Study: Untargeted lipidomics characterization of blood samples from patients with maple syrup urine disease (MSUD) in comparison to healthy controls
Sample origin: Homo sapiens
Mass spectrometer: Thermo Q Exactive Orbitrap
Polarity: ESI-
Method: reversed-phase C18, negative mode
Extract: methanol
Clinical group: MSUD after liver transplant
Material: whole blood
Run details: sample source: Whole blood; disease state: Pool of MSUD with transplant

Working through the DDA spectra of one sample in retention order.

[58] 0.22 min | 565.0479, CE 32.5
Abundant:
323.0291, 78.9575, 96.9681
Less abundant:
92.9265, 241.0112 [C6H10O8P-], 158.9240, 272.9573
Low abundance:
211.0006 [C5H8O7P-], 111.0187, 384.9854, 320.9788 [C6H11O11P2-], 335.0347, 94.9237, 393.2785, 375.8704, 138.9786, 70.9116, 71.9499
Result: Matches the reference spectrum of Uridine diphosphate glucose. Formula C15H24N2O17P2, ion [M-H]-, structure O=c1nc(O)ccn1C1OC(COP(=O)(O)OP(=O)(O)OC2OC(CO)C(O)C(O)C2O)C(O)C1O. No standard was run, so an isomer is possible.

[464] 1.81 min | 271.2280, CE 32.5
Abundant:
271.2277 [C16H31O3- precursor]
Less abundant:
225.2218 [C15H29O- (CH2O2 lost)], 59.0123
Low abundance:
50.8961
Result: The ion is C16H31O3-. Class: Fatty Acyls. (p = 0.99)

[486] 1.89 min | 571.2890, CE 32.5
Abundant:
255.2325 [C16H31O2-], 152.9948 [C3H6O5P-]
Less abundant:
241.0114 [C6H10O8P-], 571.2875 [C25H48O12P- precursor], 78.9574
Low abundance:
315.0482 [C9H16O10P-], 540.2969, 376.2494, 376.7829, 555.2158, 436.9467, 461.6548, 458.4078
Result: Fragments are those of a lysophosphatidylinositol. Mass fits LPI 16:0, C25H49O12P, as [M-H]-.

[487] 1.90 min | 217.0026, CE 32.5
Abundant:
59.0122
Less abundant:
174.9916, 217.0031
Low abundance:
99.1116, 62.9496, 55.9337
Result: Unknown.

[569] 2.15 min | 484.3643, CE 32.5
Abundant:
281.2485 [C18H33O2-], 59.0123
Result: The ion is C27H50NO6-. (p = 0.96)

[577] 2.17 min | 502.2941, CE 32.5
Abundant:
305.2490 [C20H33O2- (C5H12NO5P lost)]
Low abundance:
196.0375 [C5H11NO5P-], 78.9574, 112.9077, 61.9868
Result: Fragments are those of a lysophosphatidylethanolamine. Mass fits LPE 20:3, C25H46NO7P, as [M-H]-.

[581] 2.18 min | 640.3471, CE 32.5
Abundant:
283.2635 [C18H35O2-], 152.9947 [C3H6O5P-]
Less abundant:
419.2573 [C21H40O6P-], 437.2674 [C21H42O7P-], 101.0229, 78.9575
Low abundance:
171.0048, 235.0925, 263.9599, 135.9867, 142.8813, 112.1509, 62.0045 [C4N-]
Result: The ion is C29H55NO12P-. This ion alone may not settle the call. (p = 0.92)

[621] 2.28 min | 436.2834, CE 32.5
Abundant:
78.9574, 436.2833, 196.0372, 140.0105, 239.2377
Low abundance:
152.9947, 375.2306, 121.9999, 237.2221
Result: Unknown.

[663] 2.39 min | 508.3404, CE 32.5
Abundant:
283.2642 [C18H35O2-]
Low abundance:
224.0688 [C7H15NO5P-], 78.9575, 508.3405 [C25H51NO7P- precursor], 242.0792, 152.9939
Result: Likely formula C25H52NO7P ([M-H]-, ion C25H51NO7P-). Class: Glycerophospholipids. (p = 0.99).
Candidates for C25H52NO7P [M-H]-, with the chance of each: CCCCCCCCCCCCCCCCCC(=O)OCC(O)COP(=O)(O)OCCN(C)C 47%; not listed 53%

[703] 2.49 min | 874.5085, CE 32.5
Abundant:
283.2641 [C18H35O2-], 78.9574, 152.9948 [C3H6O5P-]
Less abundant:
787.4828
Low abundance:
419.2565 [C21H40O6P-], 437.2673 [C21H42O7P-], 96.9680, 503.2055 [C23H36O10P-], 654.2490, 289.0803, 823.2312, 582.4752, 284.2668, 81.0430, 109.8770, 63.0014
Result: The ion is C44H77NO14P-. Class: Glycerophospholipids. (p = 0.97)

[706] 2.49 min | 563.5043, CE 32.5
Abundant:
281.2485 [C18H33O2-]
Result: The ion is C36H67O4-. (p = 0.95)

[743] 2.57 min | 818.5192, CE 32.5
Abundant:
283.2644 [C18H35O2-], 152.9945
Less abundant:
78.9575, 419.2587 [C28H35O3-], 311.2231 [C18H31O4-]
Low abundance:
731.4889, 466.0779, 437.2698 [C28H37O4-], 396.6847, 668.9668, 264.2111, 139.1105, 96.9677, 90.8653
Result: The ion is C42H77NO12P-. Class: Glycerophospholipids. (p = 0.96)

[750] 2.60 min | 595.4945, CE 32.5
Abundant:
595.4943 [C36H67O6- precursor]
Less abundant:
279.2331 [C18H31O2-], 315.2543 [C18H35O4-], 297.2434 [C18H33O3-]
Low abundance:
313.2380 [C18H33O4-], 281.2478 [C18H33O2-], 577.4814 [C36H65O5- (H2O lost)], 559.4710 [C36H63O4- (2 H2O lost)], 295.2270 [C18H31O3-], 515.4854, 171.1011, 331.6794, 352.0860, 159.8184, 141.1270, 138.9110, 102.9384, 83.9578, 59.0120, 143.8224
Result: The ion is C36H67O6-. Class: Fatty Acyls. (p = 0.98)

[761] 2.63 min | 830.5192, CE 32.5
Abundant:
283.2646 [C18H35O2-]
Less abundant:
78.9576, 367.2121 [C20H31O6-]
Low abundance:
480.3065, 196.0377 [C5H11NO5P-], 152.9948 [C3H6O5P-], 140.0102, 450.5401, 435.2898 [C29H39O3-], 618.0821, 757.5841, 818.8130, 121.0646, 172.9700, 60.0365
Result: The ion is C43H77NO12P-. (p = 0.97)

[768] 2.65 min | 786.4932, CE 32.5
Abundant:
255.2328 [C16H31O2-]
Less abundant:
283.2646 [C18H35O2-]
Low abundance:
152.9950 [C3H6O5P-], 196.0378 [C5H11NO5P-], 140.0098, 351.2178 [C20H31O5-], 97.0277, 78.9574, 647.2725, 352.1169 [C13H23NO8P-], 452.2800, 396.0858 [C17H19NO8P-], 209.8662, 67.9246, 82.0126, 67.0924
Result: Likely formula C41H74NO11P ([M-H]-, ion C41H73NO11P-). (p = 0.93)

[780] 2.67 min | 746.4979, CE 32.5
Abundant:
311.2231 [C18H31O4-], 255.2328 [C16H31O2-]
Less abundant:
293.2122 [C18H29O3-], 171.1016 [C9H15O3-], 139.1114
Low abundance:
140.0104 [C6H4O4-•], 196.0370 [C5H11NO5P-], 78.9575, 360.2274, 544.6259, 211.1329 [C12H19O3-], 452.2772 [C21H43NO7P-], 488.9345, 678.7914, 357.3371 [C22H45O3-], 77.0487, 163.1131 [C11H15O-], 77.0531
Result: Likely formula C39H74NO10P ([M-H]-, ion C39H73NO10P-). Class: Glycerophospholipids. (p = 0.99)

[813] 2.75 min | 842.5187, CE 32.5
Abundant:
283.2641 [C18H35O2-]
Less abundant:
152.9947 [C3H6O5P-], 78.9575, 395.2431 [C22H35O6-], 419.2579 [C28H35O3-]
Low abundance:
437.2672 [C21H42O7P-], 755.4873 [C41H72O10P- (C3H5NO2 lost)], 196.0371 [C5H11NO5P-], 283.2951, 140.0109 [C2H7NO4P-], 177.1284 [C12H17O-], 471.2168, 464.3170, 729.3230, 59.0123, 77.8801, 681.4016, 96.9676, 147.8084, 454.9186, 139.1124
Result: The ion is C44H77NO12P-. (p = 0.98)

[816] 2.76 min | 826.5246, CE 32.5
Abundant:
283.2641 [C18H35O2-], 152.9947 [C3H6O5P-]
Less abundant:
78.9575, 419.2573
Low abundance:
319.2277 [C20H31O3-], 739.4919 [C41H72O9P- (C3H5NO2 lost)], 437.2666 [C21H42O7P-], 96.9684, 283.2952, 284.2677, 632.8284, 187.8875, 301.2157, 593.9068, 444.7215, 180.8591, 144.1579, 152.1257
Result: Lipid PS 38:4;O (C44H78NO11P, [M-H]-), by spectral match. Sum composition; the individual chains are not resolved. Compound class: phosphatidylserine.

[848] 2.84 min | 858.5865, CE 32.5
Abundant:
281.2483 [C18H33O2-], 295.2276 [C18H31O3-]
Less abundant:
784.5513, 255.2326 [C16H31O2-], 78.9574, 195.1378 [C12H19O2-], 168.0424 [C4H11NO4P-]
Low abundance:
279.2320 [C18H31O2-], 256.2365, 364.1733 [C12H31NO9P-]
Result: Likely formula C44H82NO9P ([M+CH3COO]-, ion C46H85NO11P-). Class: Glycerophospholipids. (p = 0.91)

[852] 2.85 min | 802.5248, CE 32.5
Abundant:
283.2641 [C18H35O2-]
Less abundant:
152.9950 [C3H6O5P-], 78.9574, 295.2290, 419.2554 [C21H40O6P-]
Low abundance:
437.2672 [C21H42O7P-], 408.2499, 568.9171, 104.0187, 89.9422, 310.0832, 358.7581
Result: The ion is C42H77NO11P-. Class: Glycerophospholipids. (p = 0.92)

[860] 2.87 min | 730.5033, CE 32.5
Abundant:
255.2325 [C16H31O2-], 295.2280 [C18H31O3-]
Less abundant:
171.1021 [C9H15O3-]
Low abundance:
185.1174 [C10H17O3-], 277.2172 [C18H29O2-], 730.5003 [C39H73NO9P- precursor], 78.9574, 140.0103, 489.3520, 419.7706, 437.2230, 182.2214, 198.9149, 154.1943, 98.0441, 69.0808
Result: Lipid PE 34:2;O (C39H74NO9P, [M-H]-); chains and positions are not fixed. (p = 0.97)

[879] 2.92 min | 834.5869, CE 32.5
Abundant:
297.2433 [C18H33O3-], 255.2327 [C16H31O2-]
Low abundance:
760.5511, 59.0123, 279.2325 [C18H31O2-], 296.2305, 295.2287, 168.0424 [C4H11NO4P-], 78.9576, 224.0689, 480.3104, 155.1067, 256.2364, 152.9949
Result: Likely formula C42H82NO9P ([M+CH3COO]-, ion C44H85NO11P-). Class: Glycerophospholipids. (p = 0.96)
